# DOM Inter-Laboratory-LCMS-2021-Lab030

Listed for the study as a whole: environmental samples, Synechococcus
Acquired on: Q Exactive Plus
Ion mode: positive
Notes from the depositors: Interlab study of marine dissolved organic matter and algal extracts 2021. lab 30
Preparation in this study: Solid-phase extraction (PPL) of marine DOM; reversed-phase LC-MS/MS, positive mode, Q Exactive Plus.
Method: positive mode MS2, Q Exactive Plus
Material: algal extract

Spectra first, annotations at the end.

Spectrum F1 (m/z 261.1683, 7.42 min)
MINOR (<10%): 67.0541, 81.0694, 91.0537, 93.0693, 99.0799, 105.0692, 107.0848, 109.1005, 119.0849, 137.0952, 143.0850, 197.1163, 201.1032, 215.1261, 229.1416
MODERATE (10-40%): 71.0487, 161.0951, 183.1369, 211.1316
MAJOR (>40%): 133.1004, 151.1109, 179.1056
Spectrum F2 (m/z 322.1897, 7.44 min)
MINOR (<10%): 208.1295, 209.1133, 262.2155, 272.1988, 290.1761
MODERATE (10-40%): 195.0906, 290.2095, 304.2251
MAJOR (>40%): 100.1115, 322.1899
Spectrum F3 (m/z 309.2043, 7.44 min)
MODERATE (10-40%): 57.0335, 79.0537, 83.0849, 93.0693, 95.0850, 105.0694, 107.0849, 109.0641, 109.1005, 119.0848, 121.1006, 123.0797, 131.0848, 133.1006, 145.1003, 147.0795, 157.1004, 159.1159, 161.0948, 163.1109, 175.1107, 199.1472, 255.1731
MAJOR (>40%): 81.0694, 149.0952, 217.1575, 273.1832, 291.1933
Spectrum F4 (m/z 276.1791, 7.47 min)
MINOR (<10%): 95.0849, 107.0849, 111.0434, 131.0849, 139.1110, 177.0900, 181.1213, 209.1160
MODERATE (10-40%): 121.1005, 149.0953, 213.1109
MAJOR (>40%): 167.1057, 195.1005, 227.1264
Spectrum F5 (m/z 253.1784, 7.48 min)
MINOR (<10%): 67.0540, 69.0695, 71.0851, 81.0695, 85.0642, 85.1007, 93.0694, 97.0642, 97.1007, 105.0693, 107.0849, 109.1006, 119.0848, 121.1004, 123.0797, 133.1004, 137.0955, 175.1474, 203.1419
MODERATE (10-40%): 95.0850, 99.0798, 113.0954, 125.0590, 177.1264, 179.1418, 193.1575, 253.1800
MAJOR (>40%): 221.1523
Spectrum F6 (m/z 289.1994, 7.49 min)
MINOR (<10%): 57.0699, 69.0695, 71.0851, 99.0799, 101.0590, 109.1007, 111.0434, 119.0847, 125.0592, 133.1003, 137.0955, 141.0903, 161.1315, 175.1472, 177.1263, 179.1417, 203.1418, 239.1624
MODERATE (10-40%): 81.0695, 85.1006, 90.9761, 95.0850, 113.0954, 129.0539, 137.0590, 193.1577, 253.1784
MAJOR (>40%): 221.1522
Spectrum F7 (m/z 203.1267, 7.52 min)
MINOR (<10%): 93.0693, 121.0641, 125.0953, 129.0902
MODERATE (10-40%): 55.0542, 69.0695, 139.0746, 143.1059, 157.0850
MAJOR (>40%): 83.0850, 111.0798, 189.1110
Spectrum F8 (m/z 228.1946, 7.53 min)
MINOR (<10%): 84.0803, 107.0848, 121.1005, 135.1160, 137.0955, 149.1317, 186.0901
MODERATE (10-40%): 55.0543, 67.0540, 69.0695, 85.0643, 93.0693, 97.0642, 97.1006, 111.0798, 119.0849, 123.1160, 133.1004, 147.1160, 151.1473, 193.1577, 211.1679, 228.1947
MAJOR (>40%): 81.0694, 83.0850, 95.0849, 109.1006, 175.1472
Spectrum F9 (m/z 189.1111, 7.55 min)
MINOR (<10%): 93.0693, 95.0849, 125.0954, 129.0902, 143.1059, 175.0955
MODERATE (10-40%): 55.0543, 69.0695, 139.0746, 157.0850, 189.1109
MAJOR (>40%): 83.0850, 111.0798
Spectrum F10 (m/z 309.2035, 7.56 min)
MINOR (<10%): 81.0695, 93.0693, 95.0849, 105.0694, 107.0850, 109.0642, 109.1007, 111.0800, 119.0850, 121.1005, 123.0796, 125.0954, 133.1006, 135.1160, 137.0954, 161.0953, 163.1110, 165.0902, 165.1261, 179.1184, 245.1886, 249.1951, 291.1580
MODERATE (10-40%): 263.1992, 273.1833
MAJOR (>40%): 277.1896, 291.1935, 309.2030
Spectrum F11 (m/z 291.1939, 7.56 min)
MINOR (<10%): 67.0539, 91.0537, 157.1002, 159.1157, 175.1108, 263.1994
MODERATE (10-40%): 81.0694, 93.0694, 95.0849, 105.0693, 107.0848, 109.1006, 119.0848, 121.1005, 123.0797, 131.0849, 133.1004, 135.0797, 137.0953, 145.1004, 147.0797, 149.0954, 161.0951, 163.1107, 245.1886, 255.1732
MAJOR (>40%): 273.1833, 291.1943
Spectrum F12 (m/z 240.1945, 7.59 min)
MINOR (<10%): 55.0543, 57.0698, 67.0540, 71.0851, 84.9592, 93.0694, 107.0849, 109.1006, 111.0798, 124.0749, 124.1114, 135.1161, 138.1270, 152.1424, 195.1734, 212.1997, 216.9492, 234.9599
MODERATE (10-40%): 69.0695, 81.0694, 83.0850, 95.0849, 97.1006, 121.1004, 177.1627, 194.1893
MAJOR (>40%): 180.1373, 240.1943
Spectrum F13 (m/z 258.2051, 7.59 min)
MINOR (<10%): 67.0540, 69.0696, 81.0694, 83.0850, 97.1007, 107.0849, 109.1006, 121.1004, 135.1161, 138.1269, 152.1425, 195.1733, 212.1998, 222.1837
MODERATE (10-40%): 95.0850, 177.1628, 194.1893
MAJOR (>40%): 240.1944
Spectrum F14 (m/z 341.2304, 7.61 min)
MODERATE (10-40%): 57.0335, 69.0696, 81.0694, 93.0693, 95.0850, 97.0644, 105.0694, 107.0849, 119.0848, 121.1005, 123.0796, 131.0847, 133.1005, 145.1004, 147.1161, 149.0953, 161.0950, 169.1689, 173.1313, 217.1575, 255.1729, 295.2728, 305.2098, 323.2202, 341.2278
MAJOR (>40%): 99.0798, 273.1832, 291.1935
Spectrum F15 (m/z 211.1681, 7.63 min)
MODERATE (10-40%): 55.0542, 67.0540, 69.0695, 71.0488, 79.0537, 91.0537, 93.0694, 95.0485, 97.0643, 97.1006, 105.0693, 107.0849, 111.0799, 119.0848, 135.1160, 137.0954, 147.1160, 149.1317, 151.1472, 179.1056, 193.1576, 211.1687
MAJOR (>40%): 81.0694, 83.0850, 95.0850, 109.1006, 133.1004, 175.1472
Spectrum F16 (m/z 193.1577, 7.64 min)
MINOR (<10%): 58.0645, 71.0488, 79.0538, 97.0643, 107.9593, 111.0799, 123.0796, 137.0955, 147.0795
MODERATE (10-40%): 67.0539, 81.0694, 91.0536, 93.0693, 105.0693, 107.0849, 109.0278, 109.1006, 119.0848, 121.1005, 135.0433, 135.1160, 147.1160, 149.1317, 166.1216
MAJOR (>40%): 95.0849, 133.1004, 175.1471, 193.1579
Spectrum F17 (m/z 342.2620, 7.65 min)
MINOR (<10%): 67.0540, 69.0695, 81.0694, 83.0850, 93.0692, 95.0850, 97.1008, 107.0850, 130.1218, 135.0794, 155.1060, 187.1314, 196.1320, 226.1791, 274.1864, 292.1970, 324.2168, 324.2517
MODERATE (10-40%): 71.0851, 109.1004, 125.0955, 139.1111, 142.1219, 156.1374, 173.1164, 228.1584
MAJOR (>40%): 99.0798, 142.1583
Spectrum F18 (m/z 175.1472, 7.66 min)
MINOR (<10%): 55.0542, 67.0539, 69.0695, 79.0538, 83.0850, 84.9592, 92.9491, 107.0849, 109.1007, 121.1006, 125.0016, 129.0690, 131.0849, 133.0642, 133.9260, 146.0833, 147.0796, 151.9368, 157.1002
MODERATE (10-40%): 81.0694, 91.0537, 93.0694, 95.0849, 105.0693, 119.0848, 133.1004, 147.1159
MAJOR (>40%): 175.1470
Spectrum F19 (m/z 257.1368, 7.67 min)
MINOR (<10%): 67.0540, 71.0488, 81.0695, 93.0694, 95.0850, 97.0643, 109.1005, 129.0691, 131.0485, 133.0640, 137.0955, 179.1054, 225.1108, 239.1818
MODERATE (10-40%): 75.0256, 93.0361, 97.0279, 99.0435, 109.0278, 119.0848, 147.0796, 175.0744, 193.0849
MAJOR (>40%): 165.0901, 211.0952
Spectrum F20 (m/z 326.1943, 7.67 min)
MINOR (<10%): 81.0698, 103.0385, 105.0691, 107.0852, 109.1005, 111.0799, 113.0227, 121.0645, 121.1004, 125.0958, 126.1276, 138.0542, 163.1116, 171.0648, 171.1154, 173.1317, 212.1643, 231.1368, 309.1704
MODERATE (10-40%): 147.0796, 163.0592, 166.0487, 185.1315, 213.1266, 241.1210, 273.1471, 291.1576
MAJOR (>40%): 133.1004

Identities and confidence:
F1 (261.1683): Likely formula C13H24O5 ([M+H]+, ion C13H25O5+).
Peak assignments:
m/z 67.0541 C5H7+
m/z 71.0487 C4H7O+
m/z 91.0537 C7H7+
m/z 93.0693 C7H9+
m/z 105.0692 C8H9+
m/z 107.0848 C8H11+
m/z 109.1005 C8H13+
m/z 119.0849 C9H11+
m/z 133.1004 C10H13+
m/z 143.0850 C11H11+
m/z 151.1109 C10H15O+
m/z 161.0951 C11H13O+
m/z 179.1056 C11H15O2+
m/z 183.1369 C11H19O2+
m/z 197.1163 C11H17O3+
m/z 211.1316 C12H19O3+
m/z 215.1261 C11H19O4+
m/z 229.1416 C12H21O4+
F2 (322.1897): Unassigned.
F3 (309.2043): Unknown.
F4 (276.1791): Ion formula C13H26NO5+; adduct and structure open.
Peak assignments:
m/z 95.0849 C7H11+
m/z 107.0849 C8H11+
m/z 121.1005 C9H13+
m/z 131.0849 C10H11+
m/z 139.1110 C9H15O+
m/z 149.0953 C10H13O+
m/z 167.1057 C10H15O2+
m/z 177.0900 C11H13O2+
m/z 181.1213 C11H17O2+
m/z 195.1005 C11H15O3+
m/z 209.1160 C12H17O3+
m/z 213.1109 C11H17O4+
m/z 227.1264 C12H19O4+
F5 (253.1784): Ion formula C15H25O3+; adduct and structure open. Class: Fatty Acyls.
Peak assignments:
m/z 67.0540 C5H7+
m/z 69.0695 C5H9+
m/z 71.0851 C5H11+
m/z 81.0695 C6H9+
m/z 85.0642 C5H9O+
m/z 85.1007 C6H13+
m/z 93.0694 C7H9+
m/z 95.0850 C7H11+
m/z 97.0642 C6H9O+
m/z 97.1007 C7H13+
m/z 99.0798 C6H11O+
m/z 105.0693 C8H9+
m/z 107.0849 C8H11+
m/z 109.1006 C8H13+
m/z 113.0954 C7H13O+
m/z 119.0848 C9H11+
m/z 121.1004 C9H13+
m/z 123.0797 C8H11O+
m/z 125.0590 C7H9O2+
m/z 133.1004 C10H13+
m/z 137.0955 C9H13O+
m/z 175.1474 C13H19+
m/z 177.1264 C12H17O+
m/z 179.1418 C12H19O+
m/z 193.1575 C13H21O+
m/z 203.1419 C14H19O+
m/z 221.1523 C14H21O2+
m/z 253.1800 C15H25O3+ precursor
F6 (289.1994): Likely formula C15H28O5 ([M+H]+, ion C15H29O5+).
Peak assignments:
m/z 57.0699 C4H9+
m/z 69.0695 C5H9+
m/z 71.0851 C5H11+
m/z 81.0695 C6H9+
m/z 85.1006 C6H13+
m/z 95.0850 C7H11+
m/z 99.0799 C6H11O+
m/z 101.0590 C5H9O2+
m/z 109.1007 C8H13+
m/z 111.0434 C6H7O2+
m/z 113.0954 C7H13O+
m/z 119.0847 C9H11+
m/z 125.0592 C7H9O2+
m/z 129.0539 C6H9O3+
m/z 133.1003 C10H13+
m/z 137.0590 C8H9O2+
m/z 137.0955 C9H13O+
m/z 141.0903 C8H13O2+
m/z 161.1315 C12H17+
m/z 175.1472 C13H19+
m/z 177.1263 C12H17O+
m/z 179.1417 C12H19O+
m/z 193.1577 C13H21O+
m/z 203.1418 C14H19O+
m/z 221.1522 C14H21O2+
m/z 239.1624 C14H23O3+
m/z 253.1784 C15H25O3+
F7 (203.1267): Likely formula C10H18O4 ([M+H]+, ion C10H19O4+). Class: Fatty Acyls.
Possible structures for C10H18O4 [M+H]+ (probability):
8-ethoxy-8-oxooctanoic acid, CCOC(=O)CCCCCCC(=O)O (0.18)
Dimethyl suberate, COC(=O)CCCCCCC(=O)OC (0.13)
Sebacic acid, O=C(O)CCCCCCCCC(=O)O (0.09)
COC(=O)CCCCCCCC(=O)O (0.08)
none of these (0.52)
Peak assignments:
m/z 55.0542 C4H7+
m/z 69.0695 C5H9+
m/z 83.0850 C6H11+
m/z 93.0693 C7H9+
m/z 111.0798 C7H11O+
m/z 125.0953 C8H13O+
m/z 139.0746 C8H11O2+
m/z 143.1059 C8H15O2+
m/z 157.0850 C8H13O3+
m/z 189.1110 C9H17O4+
F8 (228.1946): Ion formula C13H26NO2+; adduct and structure open. Class: Fatty Acyls.
Peak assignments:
m/z 55.0543 C4H7+
m/z 67.0540 C5H7+
m/z 69.0695 C5H9+
m/z 81.0694 C6H9+
m/z 83.0850 C6H11+
m/z 84.0803 C5H10N+
m/z 85.0643 C5H9O+
m/z 93.0693 C7H9+
m/z 95.0849 C7H11+
m/z 97.0642 C6H9O+
m/z 97.1006 C7H13+
m/z 107.0848 C8H11+
m/z 109.1006 C8H13+
m/z 111.0798 C7H11O+
m/z 119.0849 C9H11+
m/z 121.1005 C9H13+
m/z 123.1160 C9H15+
m/z 133.1004 C10H13+
m/z 135.1160 C10H15+
m/z 147.1160 C11H15+
m/z 149.1317 C11H17+
m/z 151.1473 C11H19+
m/z 175.1472 C13H19+
m/z 193.1577 C13H21O+
m/z 211.1679 C13H23O2+
m/z 228.1947 C13H26NO2+ precursor
F9 (189.1111): Ion formula C9H17O4+; adduct and structure open. Possibly an in-source product of F7.
Peak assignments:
m/z 55.0543 C4H7+
m/z 69.0695 C5H9+
m/z 83.0850 C6H11+
m/z 93.0693 C7H9+
m/z 111.0798 C7H11O+
m/z 129.0902 C7H13O2+
m/z 139.0746 C8H11O2+
m/z 143.1059 C8H15O2+
m/z 157.0850 C8H13O3+
m/z 189.1109 C9H17O4+ precursor
F10 (309.2035): Ion formula C18H29O4+; adduct and structure open.
Peak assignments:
m/z 81.0695 C6H9+
m/z 93.0693 C7H9+
m/z 95.0849 C7H11+
m/z 105.0694 C8H9+
m/z 107.0850 C8H11+
m/z 109.0642 C7H9O+
m/z 109.1007 C8H13+
m/z 111.0800 C7H11O+
m/z 119.0850 C9H11+
m/z 121.1005 C9H13+
m/z 123.0796 C8H11O+
m/z 125.0954 C8H13O+
m/z 133.1006 C10H13+
m/z 135.1160 C10H15+
m/z 137.0954 C9H13O+
m/z 161.0953 C11H13O+
m/z 163.1110 C11H15O+
m/z 165.0902 C10H13O2+
m/z 165.1261 C11H17O+
m/z 245.1886 C17H25O+
m/z 263.1992 C17H27O2+
m/z 273.1833 C18H25O2+
m/z 291.1935 C18H27O3+
m/z 309.2030 C18H29O4+ precursor
F11 (291.1939): Ion formula C18H27O3+; adduct and structure open. Co-elutes with F10, which gives this ion as a fragment: possibly formed in the source.
Peak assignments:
m/z 67.0539 C5H7+
m/z 81.0694 C6H9+
m/z 91.0537 C7H7+
m/z 93.0694 C7H9+
m/z 95.0849 C7H11+
m/z 105.0693 C8H9+
m/z 107.0848 C8H11+
m/z 109.1006 C8H13+
m/z 119.0848 C9H11+
m/z 121.1005 C9H13+
m/z 123.0797 C8H11O+
m/z 131.0849 C10H11+
m/z 133.1004 C10H13+
m/z 135.0797 C9H11O+
m/z 137.0953 C9H13O+
m/z 145.1004 C11H13+
m/z 147.0797 C10H11O+
m/z 149.0954 C10H13O+
m/z 157.1002 C12H13+
m/z 159.1157 C12H15+
m/z 161.0951 C11H13O+
m/z 163.1107 C11H15O+
m/z 175.1108 C12H15O+
m/z 245.1886 C17H25O+
m/z 255.1732 C18H23O+
m/z 263.1994 C17H27O2+
m/z 273.1833 C18H25O2+
m/z 291.1943 C18H27O3+ precursor
F12 (240.1945): Ion formula C14H26NO2+; adduct and structure open.
Peak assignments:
m/z 55.0543 C4H7+
m/z 57.0698 C4H9+
m/z 67.0540 C5H7+
m/z 69.0695 C5H9+
m/z 71.0851 C5H11+
m/z 81.0694 C6H9+
m/z 83.0850 C6H11+
m/z 93.0694 C7H9+
m/z 95.0849 C7H11+
m/z 97.1006 C7H13+
m/z 107.0849 C8H11+
m/z 109.1006 C8H13+
m/z 111.0798 C7H11O+
m/z 121.1004 C9H13+
m/z 124.0749 C7H10NO+
m/z 124.1114 C8H14N+
m/z 135.1161 C10H15+
m/z 138.1270 C9H16N+
m/z 152.1424 C10H18N+
m/z 177.1627 C13H21+
m/z 180.1373 C11H18NO+
m/z 194.1893 C13H24N+
m/z 195.1734 C13H23O+
m/z 212.1997 C13H26NO+
m/z 240.1943 C14H26NO2+ precursor
F13 (258.2051): Likely formula C14H27NO3 ([M+H]+, ion C14H28NO3+). Class: Fatty Acyls.
Possible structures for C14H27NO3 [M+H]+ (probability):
14-amino-14-oxotetradecanoic acid, NC(=O)CCCCCCCCCCCCC(=O)O (in silico) (0.12)
14-amino-7-oxotetradecanoic acid, NCCCCCCCC(=O)CCCCCC(=O)O (0.06)
none of these (0.82)
Peak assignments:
m/z 69.0696 C5H9+
m/z 81.0694 C6H9+
m/z 83.0850 C6H11+
m/z 95.0850 C7H11+
m/z 97.1007 C7H13+
m/z 109.1006 C8H13+
m/z 121.1004 C9H13+
m/z 138.1269 C9H16N+
m/z 177.1628 C13H21+
m/z 194.1893 C13H24N+
m/z 195.1733 C13H23O+
m/z 212.1998 C13H26NO+
m/z 240.1944 C14H26NO2+
F14 (341.2304): Ion formula C19H33O5+; adduct and structure open.
Peak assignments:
m/z 57.0335 C3H5O+
m/z 69.0696 C5H9+
m/z 81.0694 C6H9+
m/z 93.0693 C7H9+
m/z 95.0850 C7H11+
m/z 97.0644 C6H9O+
m/z 99.0798 C6H11O+
m/z 105.0694 C8H9+
m/z 107.0849 C8H11+
m/z 119.0848 C9H11+
m/z 121.1005 C9H13+
m/z 123.0796 C8H11O+
m/z 131.0847 C10H11+
m/z 133.1005 C10H13+
m/z 145.1004 C11H13+
m/z 147.1161 C11H15+
m/z 149.0953 C10H13O+
m/z 161.0950 C11H13O+
m/z 173.1313 C13H17+
m/z 255.1729 C18H23O+
m/z 273.1832 C18H25O2+
m/z 291.1935 C18H27O3+
m/z 305.2098 C19H29O3+
m/z 323.2202 C19H31O4+
m/z 341.2278 C19H33O5+ precursor
F15 (211.1681): Ion formula C13H23O2+; adduct and structure open.
Peak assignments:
m/z 55.0542 C4H7+
m/z 67.0540 C5H7+
m/z 69.0695 C5H9+
m/z 71.0488 C4H7O+
m/z 79.0537 C6H7+
m/z 81.0694 C6H9+
m/z 83.0850 C6H11+
m/z 91.0537 C7H7+
m/z 93.0694 C7H9+
m/z 95.0485 C6H7O+
m/z 95.0850 C7H11+
m/z 97.0643 C6H9O+
m/z 97.1006 C7H13+
m/z 105.0693 C8H9+
m/z 107.0849 C8H11+
m/z 109.1006 C8H13+
m/z 111.0799 C7H11O+
m/z 133.1004 C10H13+
m/z 135.1160 C10H15+
m/z 137.0954 C9H13O+
m/z 147.1160 C11H15+
m/z 149.1317 C11H17+
m/z 151.1472 C11H19+
m/z 175.1472 C13H19+
m/z 193.1576 C13H21O+
m/z 211.1687 C13H23O2+ precursor
F16 (193.1577): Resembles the [M+H-2H2O]+ spectrum of 12-Hydroxy lauric acid (O=C(O)CCCCCCCCCCCO, m/z 181.1587); the precursor differs by +C. Ion formula C13H21O+. The link is tentative. Possibly an in-source product of F15.
Peak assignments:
m/z 67.0539 C5H7+
m/z 71.0488 C4H7O+
m/z 79.0538 C6H7+
m/z 81.0694 C6H9+
m/z 91.0536 C7H7+
m/z 93.0693 C7H9+
m/z 95.0849 C7H11+
m/z 97.0643 C6H9O+
m/z 105.0693 C8H9+
m/z 107.0849 C8H11+
m/z 109.1006 C8H13+
m/z 111.0799 C7H11O+
m/z 119.0848 C9H11+
m/z 121.1005 C9H13+
m/z 123.0796 C8H11O+
m/z 133.1004 C10H13+
m/z 135.1160 C10H15+
m/z 137.0955 C9H13O+
m/z 147.1160 C11H15+
m/z 149.1317 C11H17+
m/z 175.1471 C13H19+
m/z 193.1579 C13H21O+ precursor
F17 (342.2620): Ion formula C19H36NO4+; adduct and structure open.
Peak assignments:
m/z 67.0540 C5H7+
m/z 69.0695 C5H9+
m/z 71.0851 C5H11+
m/z 81.0694 C6H9+
m/z 83.0850 C6H11+
m/z 93.0692 C7H9+
m/z 95.0850 C7H11+
m/z 97.1008 C7H13+
m/z 99.0798 C6H11O+
m/z 107.0850 C8H11+
m/z 109.1004 C8H13+
m/z 125.0955 C8H13O+
m/z 130.1218 C7H16NO+
m/z 135.0794 C9H11O+
m/z 139.1111 C9H15O+
m/z 142.1219 C8H16NO+
m/z 142.1583 C9H20N+
m/z 155.1060 C9H15O2+
m/z 156.1374 C9H18NO+
m/z 173.1164 C9H17O3+
m/z 187.1314 C10H19O3+
m/z 196.1320 C11H18NO2+
m/z 226.1791 C13H24NO2+
m/z 228.1584 C12H22NO3+
m/z 324.2517 C19H34NO3+
F18 (175.1472): Ion formula C13H19+; adduct and structure open. Possibly formed in the source.
Peak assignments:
m/z 55.0542 C4H7+
m/z 67.0539 C5H7+
m/z 69.0695 C5H9+
m/z 79.0538 C6H7+
m/z 81.0694 C6H9+
m/z 91.0537 C7H7+
m/z 93.0694 C7H9+
m/z 95.0849 C7H11+
m/z 105.0693 C8H9+
m/z 107.0849 C8H11+
m/z 109.1007 C8H13+
m/z 119.0848 C9H11+
m/z 121.1006 C9H13+
m/z 131.0849 C10H11+
m/z 133.1004 C10H13+
m/z 147.1159 C11H15+
m/z 175.1470 C13H19+ precursor
F19 (257.1368): Likely formula C13H20O5 ([M+H]+, ion C13H21O5+).
Peak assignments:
m/z 67.0540 C5H7+
m/z 71.0488 C4H7O+
m/z 81.0695 C6H9+
m/z 95.0850 C7H11+
m/z 97.0279 C5H5O2+
m/z 99.0435 C5H7O2+
m/z 109.0278 C6H5O2+
m/z 109.1005 C8H13+
m/z 119.0848 C9H11+
m/z 131.0485 C9H7O+
m/z 133.0640 C9H9O+
m/z 137.0955 C9H13O+
m/z 147.0796 C10H11O+
m/z 165.0901 C10H13O2+
m/z 175.0744 C11H11O2+
m/z 179.1054 C11H15O2+
m/z 193.0849 C11H13O3+
m/z 211.0952 C11H15O4+
m/z 225.1108 C12H17O4+
F20 (326.1943): Ion formula C17H28NO5+; adduct and structure open.
Peak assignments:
m/z 81.0698 C6H9+
m/z 103.0385 C4H7O3+
m/z 105.0691 C8H9+
m/z 107.0852 C8H11+
m/z 109.1005 C8H13+
m/z 113.0227 C5H5O3+
m/z 121.1004 C9H13+
m/z 133.1004 C10H13+
m/z 147.0796 C10H11O+
m/z 163.0592 C6H11O5+
m/z 166.0487 C8H8NO3+
m/z 171.1154 C13H15+
m/z 173.1317 C13H17+
m/z 185.1315 C14H17+
m/z 213.1266 C15H17O+
m/z 231.1368 C15H19O2+
m/z 241.1210 C16H17O2+
m/z 273.1471 C17H21O3+
m/z 291.1576 C17H23O4+
